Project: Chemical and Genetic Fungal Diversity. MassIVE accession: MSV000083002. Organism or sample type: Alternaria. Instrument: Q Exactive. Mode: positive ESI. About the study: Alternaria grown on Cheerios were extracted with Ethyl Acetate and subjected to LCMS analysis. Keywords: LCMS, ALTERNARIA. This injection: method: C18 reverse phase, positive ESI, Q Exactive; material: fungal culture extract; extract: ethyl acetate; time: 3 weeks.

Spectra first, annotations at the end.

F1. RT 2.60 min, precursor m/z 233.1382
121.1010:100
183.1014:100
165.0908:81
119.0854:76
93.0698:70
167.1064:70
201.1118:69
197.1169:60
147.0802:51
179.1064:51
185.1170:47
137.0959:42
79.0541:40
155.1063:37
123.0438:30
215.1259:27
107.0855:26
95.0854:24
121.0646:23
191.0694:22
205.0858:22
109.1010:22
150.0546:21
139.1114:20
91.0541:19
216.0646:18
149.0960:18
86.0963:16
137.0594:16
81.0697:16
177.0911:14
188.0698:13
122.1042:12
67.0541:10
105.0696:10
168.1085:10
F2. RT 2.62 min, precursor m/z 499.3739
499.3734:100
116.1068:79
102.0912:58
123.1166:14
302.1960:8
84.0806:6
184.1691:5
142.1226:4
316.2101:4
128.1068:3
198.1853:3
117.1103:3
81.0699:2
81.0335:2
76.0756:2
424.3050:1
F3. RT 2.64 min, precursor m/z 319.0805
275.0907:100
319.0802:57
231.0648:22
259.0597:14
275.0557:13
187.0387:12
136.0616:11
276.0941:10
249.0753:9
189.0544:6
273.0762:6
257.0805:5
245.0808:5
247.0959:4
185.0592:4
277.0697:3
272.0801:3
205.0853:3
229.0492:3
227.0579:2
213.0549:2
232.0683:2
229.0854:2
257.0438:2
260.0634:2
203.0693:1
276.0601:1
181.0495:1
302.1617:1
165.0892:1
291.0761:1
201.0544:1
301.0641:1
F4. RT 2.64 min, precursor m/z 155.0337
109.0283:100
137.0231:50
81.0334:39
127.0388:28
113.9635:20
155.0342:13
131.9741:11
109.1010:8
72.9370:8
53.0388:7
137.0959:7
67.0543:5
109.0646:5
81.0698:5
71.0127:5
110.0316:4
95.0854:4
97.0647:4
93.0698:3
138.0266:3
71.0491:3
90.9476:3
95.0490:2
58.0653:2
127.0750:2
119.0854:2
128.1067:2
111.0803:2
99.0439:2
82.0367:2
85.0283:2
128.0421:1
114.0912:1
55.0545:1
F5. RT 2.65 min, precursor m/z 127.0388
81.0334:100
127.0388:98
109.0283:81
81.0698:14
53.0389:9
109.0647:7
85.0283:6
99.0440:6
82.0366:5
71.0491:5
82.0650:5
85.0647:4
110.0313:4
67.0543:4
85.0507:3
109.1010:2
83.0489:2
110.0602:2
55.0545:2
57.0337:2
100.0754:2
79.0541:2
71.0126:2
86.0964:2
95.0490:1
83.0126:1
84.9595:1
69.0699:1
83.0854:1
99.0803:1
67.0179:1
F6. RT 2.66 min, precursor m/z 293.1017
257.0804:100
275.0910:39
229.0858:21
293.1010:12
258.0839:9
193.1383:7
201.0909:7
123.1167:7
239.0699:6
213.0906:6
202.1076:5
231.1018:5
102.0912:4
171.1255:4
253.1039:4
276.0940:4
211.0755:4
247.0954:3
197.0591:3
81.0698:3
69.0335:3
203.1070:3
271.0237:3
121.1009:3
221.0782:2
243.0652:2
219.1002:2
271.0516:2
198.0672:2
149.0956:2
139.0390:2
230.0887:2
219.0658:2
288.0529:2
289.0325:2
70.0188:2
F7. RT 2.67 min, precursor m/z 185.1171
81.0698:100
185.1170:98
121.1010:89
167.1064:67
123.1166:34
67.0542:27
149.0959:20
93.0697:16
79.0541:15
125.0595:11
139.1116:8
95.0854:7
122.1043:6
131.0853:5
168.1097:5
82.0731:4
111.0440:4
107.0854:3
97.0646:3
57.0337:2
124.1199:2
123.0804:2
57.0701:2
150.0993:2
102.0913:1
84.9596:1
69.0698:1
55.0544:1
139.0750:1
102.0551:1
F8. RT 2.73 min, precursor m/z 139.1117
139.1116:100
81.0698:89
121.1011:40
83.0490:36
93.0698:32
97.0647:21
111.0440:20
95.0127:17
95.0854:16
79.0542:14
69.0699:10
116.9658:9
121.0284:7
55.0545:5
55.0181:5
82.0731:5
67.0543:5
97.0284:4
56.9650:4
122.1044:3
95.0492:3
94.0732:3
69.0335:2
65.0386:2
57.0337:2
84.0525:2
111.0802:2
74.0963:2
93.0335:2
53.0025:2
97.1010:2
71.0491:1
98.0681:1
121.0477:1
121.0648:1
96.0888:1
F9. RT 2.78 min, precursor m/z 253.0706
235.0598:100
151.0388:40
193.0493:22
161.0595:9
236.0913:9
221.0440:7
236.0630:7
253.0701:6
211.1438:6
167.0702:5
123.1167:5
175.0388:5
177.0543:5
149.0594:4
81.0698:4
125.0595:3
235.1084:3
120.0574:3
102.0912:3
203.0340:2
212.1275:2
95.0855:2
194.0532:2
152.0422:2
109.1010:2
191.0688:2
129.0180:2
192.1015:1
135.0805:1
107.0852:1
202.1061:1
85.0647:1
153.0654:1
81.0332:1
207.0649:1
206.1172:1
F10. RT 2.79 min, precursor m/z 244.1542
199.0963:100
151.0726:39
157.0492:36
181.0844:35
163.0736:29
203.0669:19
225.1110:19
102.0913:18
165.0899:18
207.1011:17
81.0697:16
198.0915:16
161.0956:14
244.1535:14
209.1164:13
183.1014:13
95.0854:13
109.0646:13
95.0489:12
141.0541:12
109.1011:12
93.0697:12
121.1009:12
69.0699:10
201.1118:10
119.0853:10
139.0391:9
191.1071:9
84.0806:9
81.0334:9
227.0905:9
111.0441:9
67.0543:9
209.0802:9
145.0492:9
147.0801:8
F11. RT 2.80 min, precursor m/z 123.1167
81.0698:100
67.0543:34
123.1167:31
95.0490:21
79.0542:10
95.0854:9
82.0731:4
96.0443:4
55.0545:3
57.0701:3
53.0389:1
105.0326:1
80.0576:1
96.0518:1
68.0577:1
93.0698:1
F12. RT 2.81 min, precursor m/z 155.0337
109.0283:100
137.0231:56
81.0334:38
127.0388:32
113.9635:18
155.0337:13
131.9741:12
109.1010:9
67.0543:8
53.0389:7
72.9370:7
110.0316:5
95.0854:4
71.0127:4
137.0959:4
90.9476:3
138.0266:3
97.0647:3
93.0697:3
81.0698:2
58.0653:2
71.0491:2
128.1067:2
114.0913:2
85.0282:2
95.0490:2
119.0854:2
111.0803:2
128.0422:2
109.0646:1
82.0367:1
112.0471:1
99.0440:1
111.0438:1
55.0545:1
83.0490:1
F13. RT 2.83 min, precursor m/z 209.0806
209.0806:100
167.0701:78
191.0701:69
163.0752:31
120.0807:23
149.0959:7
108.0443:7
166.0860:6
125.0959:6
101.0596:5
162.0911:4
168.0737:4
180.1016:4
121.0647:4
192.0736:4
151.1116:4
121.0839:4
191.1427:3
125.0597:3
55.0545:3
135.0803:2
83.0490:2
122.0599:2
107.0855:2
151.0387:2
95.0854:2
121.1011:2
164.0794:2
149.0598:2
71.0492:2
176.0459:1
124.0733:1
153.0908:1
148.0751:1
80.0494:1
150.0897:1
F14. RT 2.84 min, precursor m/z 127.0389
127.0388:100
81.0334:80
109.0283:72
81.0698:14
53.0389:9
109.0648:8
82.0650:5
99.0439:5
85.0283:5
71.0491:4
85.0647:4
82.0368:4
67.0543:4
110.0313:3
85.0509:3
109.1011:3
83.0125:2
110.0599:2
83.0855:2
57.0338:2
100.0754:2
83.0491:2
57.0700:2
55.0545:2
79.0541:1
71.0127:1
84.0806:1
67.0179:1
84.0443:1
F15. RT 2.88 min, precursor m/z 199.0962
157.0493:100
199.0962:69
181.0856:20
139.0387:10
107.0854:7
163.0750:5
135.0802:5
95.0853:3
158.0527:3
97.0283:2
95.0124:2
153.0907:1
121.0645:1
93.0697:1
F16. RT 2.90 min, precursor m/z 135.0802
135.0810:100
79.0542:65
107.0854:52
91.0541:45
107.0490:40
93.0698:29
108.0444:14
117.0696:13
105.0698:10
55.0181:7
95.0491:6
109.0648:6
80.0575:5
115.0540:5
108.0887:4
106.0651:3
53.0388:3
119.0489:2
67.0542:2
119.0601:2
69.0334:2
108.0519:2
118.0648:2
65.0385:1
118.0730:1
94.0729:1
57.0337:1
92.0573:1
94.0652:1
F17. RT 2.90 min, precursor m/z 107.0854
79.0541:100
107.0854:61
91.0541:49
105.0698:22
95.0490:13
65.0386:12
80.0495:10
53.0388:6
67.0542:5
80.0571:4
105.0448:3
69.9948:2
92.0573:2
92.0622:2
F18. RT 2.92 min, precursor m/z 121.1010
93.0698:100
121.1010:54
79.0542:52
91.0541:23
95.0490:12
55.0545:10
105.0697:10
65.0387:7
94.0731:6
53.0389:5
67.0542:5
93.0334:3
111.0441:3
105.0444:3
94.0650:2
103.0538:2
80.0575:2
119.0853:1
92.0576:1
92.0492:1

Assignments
F1 (233.1382): Formula C11H20O5 ([M+H]+), rings plus double bonds: 2. No structure assigned.
Peak formulas, by exact mass: 201.1118: C10H17O4+ (loss of CH4O); 197.1169: C11H17O3+ (loss of 2 H2O); 185.1170: C10H17O3+ (loss of CH4O2); 183.1014: C10H15O3+ (loss of CH6O2); 179.1064: C11H15O2+ (loss of 3 H2O); 167.1064: C10H15O2+ (loss of CH6O3); 165.0908: C10H13O2+ (loss of CH8O3); 155.1063: C9H15O2+ (loss of C2H6O3); 149.0960: C10H13O+ (loss of CH8O4); 147.0802: C10H11O+ (loss of CH10O4); 139.1114: C9H15O+ (loss of C2H6O4); 137.0959: C9H13O+ (loss of C2H8O4); 137.0594: C8H9O2+ (loss of C3H12O3); 123.0438: C7H7O2+; 121.1010: C9H13+; 121.0646: C8H9O+; 119.0854: C9H11+; 109.1010: C8H13+; 107.0855: C8H11+; 105.0696: C8H9+; 95.0854: C7H11+; 93.0698: C7H9+; 91.0541: C7H7+; 81.0697: C6H9+; 79.0541: C6H7+; 67.0541: C5H7+
F2 (499.3739): Likely formula C27H50N2O6 ([M+H]+, ion C27H51N2O6+).
Peak formulas, by exact mass: 499.3734: C27H51N2O6+ (precursor); 302.1960: C15H28NO5+; 184.1691: C11H22NO+; 142.1226: C8H16NO+; 128.1068: C7H14NO+; 123.1166: C9H15+; 116.1068: C6H14NO+; 102.0912: C5H12NO+; 84.0806: C5H10N+
F3 (319.0805): Likely formula C16H14O7 ([M+H]+, ion C16H15O7+).
Peak formulas, by exact mass: 319.0802: C16H15O7+ (precursor); 275.0907: C15H15O5+ (loss of CO2); 273.0762: C15H13O5+ (loss of CH2O2); 259.0597: C14H11O5+ (loss of C2H4O2); 257.0805: C15H13O4+ (loss of CH2O3); 249.0753: C13H13O5+ (loss of C3H2O2); 245.0808: C14H13O4+ (loss of C2H2O3); 231.0648: C13H11O4+ (loss of C3H4O3); 189.0544: C11H9O3+; 187.0387: C11H7O3+
F4 (155.0337): Composition C7H7O4+; not identified further.
Peak formulas, by exact mass: 155.0342: C7H7O4+ (precursor); 137.0231: C7H5O3+ (loss of H2O); 127.0388: C6H7O3+ (loss of CO); 109.0283: C6H5O2+ (loss of CH2O2); 81.0334: C5H5O+ (loss of C2H2O3); 71.0127: C3H3O2+ (loss of C4H4O2); 67.0543: C5H7+ (loss of C2O4); 53.0388: C4H5+
F5 (127.0388): Composition C6H7O3+; not identified further.
Peak formulas, by exact mass: 127.0388: C6H7O3+ (precursor); 109.0283: C6H5O2+ (loss of H2O); 99.0440: C5H7O2+ (loss of CO); 85.0283: C4H5O2+ (loss of C2H2O); 81.0334: C5H5O+ (loss of CH2O2); 71.0491: C4H7O+ (loss of C2O2); 53.0389: C4H5+ (loss of C2H2O3)
F6 (293.1017): Level 3: C15H16O6 | [M+H]+ | Altenuene or isomer | COc1cc(O)c2c(c1)C1=CC(O)C(O)CC1(C)OC2=O. Class: Organoheterocyclic compounds / Benzopyrans.
Peak formulas, by exact mass: 293.1010: C15H17O6+ (precursor); 275.0910: C15H15O5+ (loss of H2O); 257.0804: C15H13O4+ (loss of 2 H2O); 247.0954: C14H15O4+ (loss of CH2O2); 239.0699: C15H11O3+ (loss of 3 H2O); 231.1018: C14H15O3+ (loss of CH2O3); 229.0858: C14H13O3+ (loss of CH2O2 + H2O); 213.0906: C14H13O2+ (loss of CH4O4); 203.1070: C13H15O2+ (loss of C2H2O4); 69.0335: C4H5O+
F7 (185.1171): Composition C10H17O3+; not identified further.
Peak formulas, by exact mass: 185.1170: C10H17O3+ (precursor); 167.1064: C10H15O2+ (loss of H2O); 149.0959: C10H13O+ (loss of 2 H2O); 139.1116: C9H15O+ (loss of CH2O2); 131.0853: C10H11+ (loss of 3 H2O); 125.0595: C7H9O2+ (loss of C3H8O); 123.1166: C9H15+ (loss of CH2O3); 121.1010: C9H13+ (loss of CH2O2 + H2O); 95.0854: C7H11+ (loss of C3H6O3); 93.0697: C7H9+ (loss of C3H8O3); 81.0698: C6H9+; 79.0541: C6H7+; 67.0542: C5H7+
F8 (139.1117): Composition C9H15O+; not identified further.
Peak formulas, by exact mass: 139.1116: C9H15O+ (precursor); 121.1011: C9H13+ (loss of H2O); 97.0647: C6H9O+ (loss of C3H6); 95.0854: C7H11+ (loss of C2H4O); 93.0698: C7H9+ (loss of C2H6O); 83.0490: C5H7O+ (loss of C4H8); 81.0698: C6H9+ (loss of C3H6O); 79.0542: C6H7+ (loss of C3H8O); 69.0699: C5H9+ (loss of C4H6O); 67.0543: C5H7+ (loss of C4H8O); 55.0545: C4H7+ (loss of C5H8O); 55.0181: C3H3O+ (loss of C6H12)
F9 (253.0706): Likely formula C12H12O6 ([M+H]+, ion C12H13O6+).
Peak formulas, by exact mass: 253.0701: C12H13O6+ (precursor); 235.0598: C12H11O5+ (loss of H2O); 221.0440: C11H9O5+ (loss of CH4O); 193.0493: C10H9O4+ (loss of C2H4O2); 177.0543: C10H9O3+ (loss of C2H4O3); 175.0388: C10H7O3+ (loss of C2H6O3); 167.0702: C9H11O3+ (loss of C3H2O3); 161.0595: C10H9O2+ (loss of C2H4O4); 151.0388: C8H7O3+; 149.0594: C9H9O2+
Candidates for C12H12O6 [M+H]+, with the chance of each: Cc1cc(O)cc2c1C(=O)CC(O)(CC(=O)O)O2 (in silico) 0.10; 5-(2,4-dihydroxy-6-methylphenyl)-3,5-dioxopentanoic acid, Cc1cc(O)cc(O)c1C(=O)CC(=O)CC(=O)O 0.06; CC1(O)CC(=O)c2c(CC(=O)O)cc(O)cc2O1 (in silico) 0.06; none of these 0.78
F10 (244.1542): Likely formula C12H18O4 ([M+NH4]+, ion C12H22NO4+).
Peak formulas, by exact mass: 244.1535: C12H22NO4+ (precursor); 209.1164: C12H17O3+ (loss of H2O + NH3); 201.1118: C10H17O4+ (loss of C2H5N); 199.0963: C10H15O4+ (loss of C2H7N); 191.1071: C12H15O2+ (loss of 2 H2O + NH3); 183.1014: C10H15O3+ (loss of C2H7NO); 165.0899: C10H13O2+ (loss of C2H9NO2); 161.0956: C11H13O+ (loss of CH9NO3); 157.0492: C7H9O4+ (loss of C5H13N); 147.0801: C10H11O+ (loss of C2H11NO3); 145.0492: C6H9O4+ (loss of C6H13N); 141.0541: C7H9O3+; 121.1009: C9H13+; 119.0853: C9H11+; 111.0441: C6H7O2+; 109.1011: C8H13+; 109.0646: C7H9O+; 95.0854: C7H11+; 95.0489: C6H7O+; 93.0697: C7H9+; 81.0697: C6H9+; 81.0334: C5H5O+; 69.0699: C5H9+; 67.0543: C5H7+
F11 (123.1167): Composition C9H15+; not identified further.
Peak formulas, by exact mass: 123.1167: C9H15+ (precursor); 95.0854: C7H11+ (loss of C2H4); 81.0698: C6H9+ (loss of C3H6); 79.0542: C6H7+ (loss of C3H8); 67.0543: C5H7+ (loss of C4H8)
F12 (155.0337): Composition C7H7O4+; not identified further.
Peak formulas, by exact mass: 155.0337: C7H7O4+ (precursor); 137.0231: C7H5O3+ (loss of H2O); 127.0388: C6H7O3+ (loss of CO); 109.0283: C6H5O2+ (loss of CH2O2); 81.0334: C5H5O+ (loss of C2H2O3); 71.0127: C3H3O2+ (loss of C4H4O2); 67.0543: C5H7+ (loss of C2O4); 53.0389: C4H5+
F13 (209.0806): Ion C11H13O4+; neutral C11H12O4, RDBE 6; structure open.
Peak formulas, by exact mass: 209.0806: C11H13O4+ (precursor); 191.0701: C11H11O3+ (loss of H2O); 167.0701: C9H11O3+ (loss of C2H2O); 163.0752: C10H11O2+ (loss of CH2O2); 125.0959: C8H13O+ (loss of C3O3); 121.0647: C8H9O+ (loss of C3H4O3); 101.0596: C5H9O2+
F14 (127.0389): Composition C6H7O3+; not identified further. May be an in-source fragment of F12.
Peak formulas, by exact mass: 127.0388: C6H7O3+ (precursor); 109.0283: C6H5O2+ (loss of H2O); 99.0439: C5H7O2+ (loss of CO); 85.0283: C4H5O2+ (loss of C2H2O); 81.0334: C5H5O+ (loss of CH2O2); 71.0491: C4H7O+ (loss of C2O2); 53.0389: C4H5+ (loss of C2H2O3)
F15 (199.0962): Composition C10H15O4+; not identified further.
Peak formulas, by exact mass: 199.0962: C10H15O4+ (precursor); 181.0856: C10H13O3+ (loss of H2O); 163.0750: C10H11O2+ (loss of 2 H2O); 157.0493: C7H9O4+ (loss of C3H6); 139.0387: C7H7O3+ (loss of C3H8O); 135.0802: C9H11O+ (loss of CH2O2 + H2O); 107.0854: C8H11+ (loss of C2H4O4)
F16 (135.0802): Composition C9H11O+; not identified further.
Peak formulas, by exact mass: 135.0810: C9H11O+ (precursor); 117.0696: C9H9+ (loss of H2O); 109.0648: C7H9O+ (loss of C2H2); 107.0854: C8H11+ (loss of CO); 107.0490: C7H7O+ (loss of C2H4); 105.0698: C8H9+ (loss of CH2O); 95.0491: C6H7O+ (loss of C3H4); 93.0698: C7H9+ (loss of C2H2O); 91.0541: C7H7+ (loss of C2H4O); 79.0542: C6H7+ (loss of C3H4O); 55.0181: C3H3O+ (loss of C6H8)
F17 (107.0854): Composition C8H11+; not identified further.
Peak formulas, by exact mass: 107.0854: C8H11+ (precursor); 91.0541: C7H7+ (loss of CH4); 79.0541: C6H7+ (loss of C2H4); 67.0542: C5H7+ (loss of C3H4); 65.0386: C5H5+ (loss of C3H6); 53.0388: C4H5+ (loss of C4H6)
F18 (121.1010): Composition C9H13+; not identified further.
Peak formulas, by exact mass: 121.1010: C9H13+ (precursor); 105.0697: C8H9+ (loss of CH4); 93.0698: C7H9+ (loss of C2H4); 91.0541: C7H7+ (loss of C2H6); 79.0542: C6H7+ (loss of C3H6); 67.0542: C5H7+ (loss of C4H6); 65.0387: C5H5+ (loss of C4H8); 55.0545: C4H7+ (loss of C5H6); 53.0389: C4H5+ (loss of C5H8)
